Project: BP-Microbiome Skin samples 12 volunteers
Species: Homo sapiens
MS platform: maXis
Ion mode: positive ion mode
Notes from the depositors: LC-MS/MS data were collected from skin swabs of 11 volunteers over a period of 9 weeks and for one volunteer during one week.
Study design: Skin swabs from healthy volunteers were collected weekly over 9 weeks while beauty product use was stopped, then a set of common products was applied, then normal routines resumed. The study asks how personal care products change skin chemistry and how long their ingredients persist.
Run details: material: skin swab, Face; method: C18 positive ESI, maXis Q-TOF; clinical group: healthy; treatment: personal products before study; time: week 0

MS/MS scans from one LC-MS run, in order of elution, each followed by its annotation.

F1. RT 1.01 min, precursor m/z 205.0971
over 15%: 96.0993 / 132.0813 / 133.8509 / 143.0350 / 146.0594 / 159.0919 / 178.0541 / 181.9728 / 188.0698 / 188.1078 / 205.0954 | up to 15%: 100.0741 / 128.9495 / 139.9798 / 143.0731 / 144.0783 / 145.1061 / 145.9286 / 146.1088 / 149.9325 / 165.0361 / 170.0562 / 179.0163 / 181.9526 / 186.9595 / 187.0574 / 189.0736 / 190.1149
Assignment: Ion C11H13N2O2+, likely [M+H]+ of C11H12N2O2; structure open. (p = 0.90).
Fragment ions: 100.0741 C5H10NO+; 132.0813 C9H10N+ (C2H3NO2 lost); 146.0594 C9H8NO+ (C2H5NO lost); 159.0919 C10H11N2+ (CH2O2 lost); 188.0698 C11H10NO2+ (NH3 lost); 205.0954 C11H13N2O2+ precursor
Chance of each structure for C11H12N2O2 [M+H]+: Tryptophan, NC(Cc1c[nH]c2ccccc12)C(=O)O, p=24%; 2-(1H-indol-3-ylmethylamino)acetic acid, O=C(O)CNCc1c[nH]c2ccccc12, p=3%; not listed, p=73%

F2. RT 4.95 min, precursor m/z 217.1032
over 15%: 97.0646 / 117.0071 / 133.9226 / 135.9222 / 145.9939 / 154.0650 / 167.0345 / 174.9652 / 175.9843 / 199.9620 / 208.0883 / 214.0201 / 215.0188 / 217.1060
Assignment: No annotation.

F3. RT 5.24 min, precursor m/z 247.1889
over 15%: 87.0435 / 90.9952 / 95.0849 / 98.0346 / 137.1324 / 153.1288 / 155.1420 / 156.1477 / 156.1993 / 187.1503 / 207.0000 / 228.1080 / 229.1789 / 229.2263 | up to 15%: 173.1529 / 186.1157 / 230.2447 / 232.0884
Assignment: Lipid MG 10:0 (C13H26O4, [M+H]+); chains and positions are not fixed. (p = 0.96).
Fragment ions: 87.0435 C4H7O2+; 95.0849 C7H11+; 137.1324 C10H17+; 155.1420 C10H19O+ (C3H8O3 lost); 173.1529 C10H21O2+ (C3H6O2 lost); 229.1789 C13H25O3+ (H2O lost)

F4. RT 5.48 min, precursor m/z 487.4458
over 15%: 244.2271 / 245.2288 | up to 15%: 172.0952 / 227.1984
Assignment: Ion formula C28H59N2O4+; adduct and structure open. (p = 0.93).
Fragment ions: 172.0952 C8H14NO3+; 227.1984 C14H27O2+; 244.2271 C14H30NO2+

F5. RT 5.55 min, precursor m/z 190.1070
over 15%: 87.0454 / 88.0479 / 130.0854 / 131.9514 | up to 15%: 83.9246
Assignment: Ion formula C8H16NO4+; adduct and structure open. (p = 0.95).
Fragment ions: 87.0454 C4H7O2+; 130.0854 C6H12NO2+ (C2H4O2 lost)

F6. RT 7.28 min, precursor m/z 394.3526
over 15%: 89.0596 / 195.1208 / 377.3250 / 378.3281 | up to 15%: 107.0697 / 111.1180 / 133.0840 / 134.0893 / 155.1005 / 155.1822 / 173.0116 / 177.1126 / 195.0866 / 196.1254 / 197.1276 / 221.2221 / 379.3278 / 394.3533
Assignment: Ion C21H48NO5+, likely [M+NH4]+ of C21H44O5; structure open. (p = 0.95).
Fragment ions: 107.0697 C4H11O3+; 111.1180 C8H15+; 195.1208 C8H19O5+; 377.3250 C21H45O5+ (NH3 lost); 394.3533 C21H48NO5+ precursor
Chance of each structure for C21H44O5 [M+NH4]+: 2-[2-[2-(2-tridecoxyethoxy)ethoxy]ethoxy]ethanol, CCCCCCCCCCCCCOCCOCCOCCOCCO, p=24%; 2-[2-[2-[2-(11-methyldodecoxy)ethoxy]ethoxy]ethoxy]ethanol, CC(C)CCCCCCCCCCOCCOCCOCCOCCO, p=10%; CCCCCCCCCC(C)CCOCCOCCOCCOCCO (in silico), p=3%; not listed, p=63%

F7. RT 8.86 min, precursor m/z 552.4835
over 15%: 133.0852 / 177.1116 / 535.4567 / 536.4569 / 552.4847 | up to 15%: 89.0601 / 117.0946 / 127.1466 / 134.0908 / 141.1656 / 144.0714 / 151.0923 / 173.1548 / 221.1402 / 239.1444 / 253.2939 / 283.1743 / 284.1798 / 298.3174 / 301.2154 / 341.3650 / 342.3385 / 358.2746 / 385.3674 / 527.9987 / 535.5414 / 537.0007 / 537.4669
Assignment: Ion C30H66NO7+, likely [M+NH4]+ of C30H62O7; structure open. (p = 0.92).
Fragment ions: 127.1466 C9H19+; 173.1548 C10H21O2+; 283.1743 C12H27O7+; 535.4567 C30H63O7+ (NH3 lost); 552.4847 C30H66NO7+ precursor
Chance of each structure for C30H62O7 [M+NH4]+: CCCCCCCCCCCCCCCCCCOCCOCCOCCOCCOCCOCCO, p=49%; not listed, p=51%

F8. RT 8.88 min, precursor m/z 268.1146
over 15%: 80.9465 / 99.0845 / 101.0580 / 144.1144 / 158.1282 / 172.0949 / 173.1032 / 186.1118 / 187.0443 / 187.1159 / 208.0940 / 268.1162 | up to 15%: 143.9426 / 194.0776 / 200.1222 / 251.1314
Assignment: Ion C11H19NNaO5+, likely [M+Na]+ of C11H19NO5; structure open. (p = 0.92).
Fragment ions: 172.0949 C6H15NNaO3+ (C5H4O2 lost); 186.1118 C9H16NO3+ (C2H3NaO2 lost); 194.0776 C8H13NNaO3+ (C3H6O2 lost); 208.0940 C9H15NNaO3+ (C2H4O2 lost); 268.1162 C11H19NNaO5+ precursor
Chance of each structure for C11H19NO5 [M+Na]+: CCC(=O)OCCN(CCOC(C)=O)C(C)=O (in silico), p=11%; 2-[formyl(2-propanoyloxyethyl)amino]ethyl propanoate, CCC(=O)OCCN(C=O)CCOC(=O)CC, p=9%; not listed, p=80%

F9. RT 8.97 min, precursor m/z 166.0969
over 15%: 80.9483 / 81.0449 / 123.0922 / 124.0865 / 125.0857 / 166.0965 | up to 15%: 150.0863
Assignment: Ion formula C8H12N3O+; adduct and structure open. (p = 0.99).
Fragment ions: 81.0449 C4H5N2+ (C4H7NO lost); 123.0922 C7H11N2+ (HNCO lost); 124.0865 C6H10N3+ (C2H2O lost); 166.0965 C8H12N3O+ precursor
